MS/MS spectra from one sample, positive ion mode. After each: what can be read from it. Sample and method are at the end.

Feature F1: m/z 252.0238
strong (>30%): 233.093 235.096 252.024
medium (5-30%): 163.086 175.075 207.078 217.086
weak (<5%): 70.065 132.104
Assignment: Unknown. Retention time: 105 s.

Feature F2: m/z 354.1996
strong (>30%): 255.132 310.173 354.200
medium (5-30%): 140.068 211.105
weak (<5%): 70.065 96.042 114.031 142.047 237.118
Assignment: C15H29N3NaO5+; most likely C15H29N3O5 as [M+Na]+. No structure assigned. Retention time: 106 s.
Assigned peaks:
354.200 precursor
310.173 C13H25N3NaO4+ loss of C2H4O
255.132 C10H20N2NaO4+ loss of C5H9NO
211.105 C8H16N2NaO3+
142.047 C4H9NNaO3+
140.068 C5H11NNaO2+
96.042 C3H7NNaO+
70.065 C4H8N+

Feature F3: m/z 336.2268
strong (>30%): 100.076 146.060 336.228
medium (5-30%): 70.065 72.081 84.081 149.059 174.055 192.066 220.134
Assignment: Ion formula C18H30N3O3+; adduct and structure open. Retention time: 106 s.
Assigned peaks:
336.228 precursor
220.134 C13H18NO2+
192.066 C10H10NO3+
174.055 C10H8NO2+
149.059 C9H9O2+
146.060 C9H8NO+
100.076 C5H10NO+
84.081 C5H10N+
72.081 C4H10N+
70.065 C4H8N+

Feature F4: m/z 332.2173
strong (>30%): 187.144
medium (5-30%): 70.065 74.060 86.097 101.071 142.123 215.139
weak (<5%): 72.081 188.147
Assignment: C15H30N3O5+; most likely C15H29N3O5 as [M+H]+. No structure assigned. Retention time: 107 s.
Assigned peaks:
215.139 C10H19N2O3+
187.144 C9H19N2O2+
142.123 C8H16NO+
101.071 C4H9N2O+
86.097 C5H12N+
74.060 C3H8NO+
72.081 C4H10N+
70.065 C4H8N+
Possible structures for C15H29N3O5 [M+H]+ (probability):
Thr-Leu-Val, CC(C)CC(NC(=O)C(N)C(C)O)C(=O)NC(C(=O)O)C(C)C 0.16
Thr-Ile-Val, CCC(C)C(NC(=O)C(N)C(C)O)C(=O)NC(C(=O)O)C(C)C 0.11
something else 0.73

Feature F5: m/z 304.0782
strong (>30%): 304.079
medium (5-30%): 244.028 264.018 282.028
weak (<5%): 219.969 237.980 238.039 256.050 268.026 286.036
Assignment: Unknown. Retention time: 108 s.

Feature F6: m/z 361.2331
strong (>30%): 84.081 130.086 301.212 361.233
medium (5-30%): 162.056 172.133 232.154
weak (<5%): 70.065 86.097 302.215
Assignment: C17H33N2O6+; most likely C17H32N2O6 as [M+H]+. No structure assigned. Likely class: Carboxylic acids and derivatives. Retention time: 109 s.
Assigned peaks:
361.233 precursor
301.212 C15H29N2O4+ loss of C2H4O2
232.154 C11H22NO4+
172.133 C9H18NO2+
162.056 C9H8NO2+
130.086 C6H12NO2+
86.097 C5H12N+
84.081 C5H10N+
70.065 C4H8N+

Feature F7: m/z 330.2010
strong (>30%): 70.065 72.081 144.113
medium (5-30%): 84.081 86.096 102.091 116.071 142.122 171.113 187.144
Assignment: C15H28N3O5+; most likely C15H27N3O5 as [M+H]+. No structure assigned. Likely class: Carboxylic acids and derivatives. Retention time: 110 s.
Assigned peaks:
187.144 C9H19N2O2+
171.113 C8H15N2O2+
144.113 C6H14N3O+
142.122 C8H16NO+
116.071 C5H10NO2+
102.091 C5H12NO+
86.096 C5H12N+
84.081 C5H10N+
72.081 C4H10N+
70.065 C4H8N+

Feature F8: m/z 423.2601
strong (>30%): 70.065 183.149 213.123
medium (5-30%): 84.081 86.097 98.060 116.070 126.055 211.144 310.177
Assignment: C21H35N4O5+; most likely C21H34N4O5 as [M+H]+. No structure assigned. Likely class: Polypeptides. Retention time: 110 s.
Assigned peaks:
310.177 C15H24N3O4+
213.123 C10H17N2O3+
211.144 C11H19N2O2+
183.149 C10H19N2O+
126.055 C6H8NO2+
116.070 C5H10NO2+
98.060 C5H8NO+
86.097 C5H12N+
84.081 C5H10N+
70.065 C4H8N+
Possible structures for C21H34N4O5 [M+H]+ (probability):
CC(C)CC(N)C(=O)N1CCCC1C(=O)N1CCCC1C(=O)N1CCCC1C(=O)O (in silico) 0.12
CCC(C)C(N)C(=O)N1CCCC1C(=O)N1CCCC1C(=O)N1CCCC1C(=O)O (in silico) 0.09
something else 0.79

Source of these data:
Species: Homo sapiens
Mass spectrometer: Q Exactive
Preparation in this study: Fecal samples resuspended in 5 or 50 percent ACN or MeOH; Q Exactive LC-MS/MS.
Extract: 5% acetonitrile
Material: feces
Title: Fecal characterization test dataset
Tags: feces
